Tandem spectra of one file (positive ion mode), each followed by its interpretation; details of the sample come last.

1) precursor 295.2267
241.1945; 1 C18H25+ loss of 3 H2O
253.8363; 4
254.9493; 4
259.2053; 3 C18H27O+ loss of 2 H2O
271.8470; 9
277.2163; 29 C18H29O2+ loss of H2O
278.2199; 3
295.2267; 100 precursor
-> Composition C18H31O3+; not identified further. CE 10.
Candidates for C18H30O3 [M+H]+, with the chance of each: OPC-8, CCC=CCC1C(=O)CCC1CCCCCCCC(=O)O: 0.12; something else: 0.88

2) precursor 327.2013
72.0808; 7
80.9477; 6
84.9597; 9
87.0439; 3
89.0597; 100 C4H9O2+ from *CCOCCO
98.9839; 4
133.0859; 22 C6H13O3+ from *CCOCCOCCO
175.9077; 3
203.9029; 6
221.9135; 5
222.8997; 4
226.9153; 4
235.9130; 8
240.9101; 7
253.9235; 3
262.9285; 13
263.9063; 3
280.9051; 11
280.9395; 4
286.9211; 3
298.9158; 3
303.8923; 3
-> heptaethylene glycol, OCCOCCOCCOCCOCCOCCOCCO; C14H30O8, [M+H]+. No standard was run. Class: Organooxygen compounds. CE 30.
Candidates for C14H30O8 [M+H]+, with the chance of each: heptaethylene glycol, OCCOCCOCCOCCOCCOCCOCCO: 1.00; something else: 0.00

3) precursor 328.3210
72.0805; 40 C4H10N+
73.0837; 1
89.0594; 3
90.0911; 7 C4H12NO+
133.0856; 2
134.0888; 1
222.8991; 1
236.8777; 1
240.9100; 1
246.8621; 8
259.8908; 1
263.8762; 2
263.9073; 1
264.8727; 25
282.8834; 8
283.1749; 1
283.2630; 24 C18H35O2+ loss of C2H7N
284.2663; 3
286.8910; 1
287.8869; 3
304.9016; 1
328.3209; 100 precursor
-> Ion C20H42NO2+, likely [M+H]+ of C20H41NO2; structure open. CE 20.
Candidates for C20H41NO2 [M+H]+, with the chance of each: 1-(dimethylamino)ethyl hexadecanoate, CCCCCCCCCCCCCCCC(=O)OC(C)N(C)C: 0.10; 2-(dimethylamino)ethyl hexadecanoate, CCCCCCCCCCCCCCCC(=O)OCCN(C)C: 0.07; something else: 0.83

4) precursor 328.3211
72.0803; 100 C4H10N+
73.0835; 2
89.0592; 6
90.0909; 21 C4H12NO+
98.9836; 2
133.0854; 3
208.8827; 3
226.8933; 2
235.9123; 3
236.8778; 10
240.9097; 2
246.8621; 9
254.8884; 6
259.8912; 4
263.8763; 2
264.8727; 38
282.8834; 13
283.2630; 62 C18H35O2+ loss of C2H7N
284.2665; 7
287.8869; 4
304.9017; 2
328.3209; 65 precursor
-> Ion C20H42NO2+, likely [M+H]+ of C20H41NO2; structure open. CE 25.
Candidates for C20H41NO2 [M+H]+, with the chance of each: 1-(dimethylamino)ethyl hexadecanoate, CCCCCCCCCCCCCCCC(=O)OC(C)N(C)C: 0.10; 2-(dimethylamino)ethyl hexadecanoate, CCCCCCCCCCCCCCCC(=O)OCCN(C)C: 0.07; something else: 0.83

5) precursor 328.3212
72.0798; 100 C4H10N+
80.9468; 3
84.9587; 8
89.0588; 10
90.0904; 24 C4H12NO+
98.9833; 4
133.0851; 3
208.8824; 7
222.8988; 4
226.8931; 13
235.9126; 13
236.8775; 10
240.9096; 8
254.8882; 14
259.8903; 4
263.9063; 4
264.8727; 20
282.8834; 12
283.2629; 53 C18H35O2+ loss of C2H7N
284.2664; 5
305.8570; 5
328.3211; 13 precursor
-> Ion C20H42NO2+, likely [M+H]+ of C20H41NO2; structure open. CE 30.
Candidates for C20H41NO2 [M+H]+, with the chance of each: 1-(dimethylamino)ethyl hexadecanoate, CCCCCCCCCCCCCCCC(=O)OC(C)N(C)C: 0.10; 2-(dimethylamino)ethyl hexadecanoate, CCCCCCCCCCCCCCCC(=O)OCCN(C)C: 0.07; something else: 0.83

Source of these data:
Species named by the depositors: Homo sapiens
Study: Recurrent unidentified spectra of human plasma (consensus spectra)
